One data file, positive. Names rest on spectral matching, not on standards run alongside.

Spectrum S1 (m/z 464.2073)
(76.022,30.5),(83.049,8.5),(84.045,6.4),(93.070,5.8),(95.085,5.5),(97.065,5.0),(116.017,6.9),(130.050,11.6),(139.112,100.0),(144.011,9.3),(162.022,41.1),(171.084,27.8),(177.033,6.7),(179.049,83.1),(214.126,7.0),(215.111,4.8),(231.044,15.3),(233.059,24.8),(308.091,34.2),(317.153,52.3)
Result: Level 3: C19H33N3O8S | [M+H]+ | 4-hydroxynonenal glutathione or isomer | O=C(O)C(N)CCC(=O)NC(CSC(CC=O)C(O)CCCCC)C(=O)NCC(=O)O. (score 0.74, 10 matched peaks). Eluted at 2.5 min.
Assigned peaks: 308.091 = C10H18N3O6S+ (loss of C9H16O2); 162.022 = C5H8NO3S+; 139.112 = C9H15O+; 130.050 = C5H8NO3+; 116.017 = C4H6NOS+; 84.045 = C4H6NO+; 83.049 = C5H7O+; 76.022 = C2H6NS+

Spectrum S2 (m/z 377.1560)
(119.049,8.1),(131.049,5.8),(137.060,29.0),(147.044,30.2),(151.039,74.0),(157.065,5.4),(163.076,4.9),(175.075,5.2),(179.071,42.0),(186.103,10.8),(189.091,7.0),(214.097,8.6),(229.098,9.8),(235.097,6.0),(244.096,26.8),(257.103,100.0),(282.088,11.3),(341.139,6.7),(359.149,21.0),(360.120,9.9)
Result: Not annotated. Eluted at 2.5 min.

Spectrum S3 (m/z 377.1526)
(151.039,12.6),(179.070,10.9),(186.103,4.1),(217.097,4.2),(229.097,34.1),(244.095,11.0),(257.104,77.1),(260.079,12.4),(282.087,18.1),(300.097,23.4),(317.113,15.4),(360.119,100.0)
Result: Unknown. Eluted at 2.5 min.

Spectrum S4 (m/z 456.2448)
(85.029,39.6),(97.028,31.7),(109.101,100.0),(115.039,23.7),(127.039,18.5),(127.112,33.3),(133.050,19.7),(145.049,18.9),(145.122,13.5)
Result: Likely formula C19H34O11 ([M+NH4]+, ion C19H38NO11+). Eluted at 2.6 min.
Assigned peaks: 145.122 = C8H17O2+; 145.049 = C6H9O4+; 133.050 = C5H9O4+; 127.112 = C8H15O+; 127.039 = C6H7O3+; 115.039 = C5H7O3+; 109.101 = C8H13+; 97.028 = C5H5O2+; 85.029 = C4H5O2+

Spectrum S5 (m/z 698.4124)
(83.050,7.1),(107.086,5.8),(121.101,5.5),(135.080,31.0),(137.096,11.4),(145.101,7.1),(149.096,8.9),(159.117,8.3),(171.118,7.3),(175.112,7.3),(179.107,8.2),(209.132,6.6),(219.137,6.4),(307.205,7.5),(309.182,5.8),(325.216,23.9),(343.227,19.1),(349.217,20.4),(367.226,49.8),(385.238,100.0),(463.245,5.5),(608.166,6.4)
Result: Likely formula C36H56O12 ([M+NH4]+, ion C36H60NO12+). Eluted at 2.7 min.
Structure candidates for C36H56O12 [M+NH4]+, most likely first: CC(C)(O)C=CC(O)C(C)(O)C1C(O)CC2(C)C3CC=C4C(CC(OC5OC(CO)C(O)C(O)C5O)C(=O)C4(C)C)C3(C)C(=O)CC12C (in silico) (11%); something else (89%)
Assigned peaks: 385.238 = C24H33O4+; 367.226 = C24H31O3+; 349.217 = C24H29O2+; 343.227 = C22H31O3+; 325.216 = C22H29O2+; 307.205 = C22H27O+; 219.137 = C14H19O2+; 209.132 = C16H17+; 179.107 = C11H15O2+; 175.112 = C12H15O+; 171.118 = C13H15+; 159.117 = C12H15+; 149.096 = C10H13O+; 145.101 = C11H13+; 137.096 = C9H13O+; 135.080 = C9H11O+; 121.101 = C9H13+; 107.086 = C8H11+; 83.050 = C5H7O+

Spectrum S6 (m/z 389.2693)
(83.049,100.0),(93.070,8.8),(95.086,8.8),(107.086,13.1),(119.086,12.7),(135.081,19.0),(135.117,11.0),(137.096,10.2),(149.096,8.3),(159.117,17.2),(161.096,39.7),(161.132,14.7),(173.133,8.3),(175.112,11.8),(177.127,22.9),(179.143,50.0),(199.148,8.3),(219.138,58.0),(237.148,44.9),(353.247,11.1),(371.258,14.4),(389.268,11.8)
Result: Ion formula C24H37O4+; adduct and structure open. Eluted at 2.7 min.
Assigned peaks: 389.268 = C24H37O4+ precursor; 371.258 = C24H35O3+ (loss of H2O); 353.247 = C24H33O2+ (loss of 2 H2O); 237.148 = C14H21O3+ (loss of C10H16O); 219.138 = C14H19O2+ (loss of C10H18O2); 199.148 = C15H19+ (loss of C9H18O4); 179.143 = C12H19O+; 177.127 = C12H17O+; 175.112 = C12H15O+; 173.133 = C13H17+; 161.132 = C12H17+; 161.096 = C11H13O+; 159.117 = C12H15+; 149.096 = C10H13O+; 137.096 = C9H13O+; 135.117 = C10H15+; 135.081 = C9H11O+; 119.086 = C9H11+; 107.086 = C8H11+; 95.086 = C7H11+; 93.070 = C7H9+; 83.049 = C5H7O+

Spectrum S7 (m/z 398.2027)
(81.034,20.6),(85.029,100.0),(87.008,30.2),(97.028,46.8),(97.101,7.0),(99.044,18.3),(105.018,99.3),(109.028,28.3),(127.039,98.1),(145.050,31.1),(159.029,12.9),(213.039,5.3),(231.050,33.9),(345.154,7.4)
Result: Likely formula C16H28O10 ([M+NH4]+, ion C16H32NO10+). Eluted at 2.8 min.
Assigned peaks: 345.154 = C16H25O8+ (loss of 2 H2O + NH3); 213.039 = C9H9O6+ (loss of C7H23NO4); 159.029 = C6H7O5+; 145.050 = C6H9O4+; 127.039 = C6H7O3+; 109.028 = C6H5O2+; 105.018 = C3H5O4+; 99.044 = C5H7O2+; 97.101 = C7H13+; 97.028 = C5H5O2+; 87.008 = C3H3O3+; 85.029 = C4H5O2+; 81.034 = C5H5O+

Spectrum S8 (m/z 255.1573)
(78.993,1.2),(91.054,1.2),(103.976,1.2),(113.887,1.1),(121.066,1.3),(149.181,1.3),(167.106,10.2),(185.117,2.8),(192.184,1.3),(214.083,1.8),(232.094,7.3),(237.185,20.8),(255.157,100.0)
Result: Unknown. Eluted at 2.8 min.

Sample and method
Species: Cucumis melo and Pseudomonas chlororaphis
MS platform: Q Exactive
Preparation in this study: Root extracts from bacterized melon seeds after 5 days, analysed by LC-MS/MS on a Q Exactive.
Run details: setting: root position: extremo; time: 5 days; strain: 3610; material: seed root
Project: Bacterized roots 3
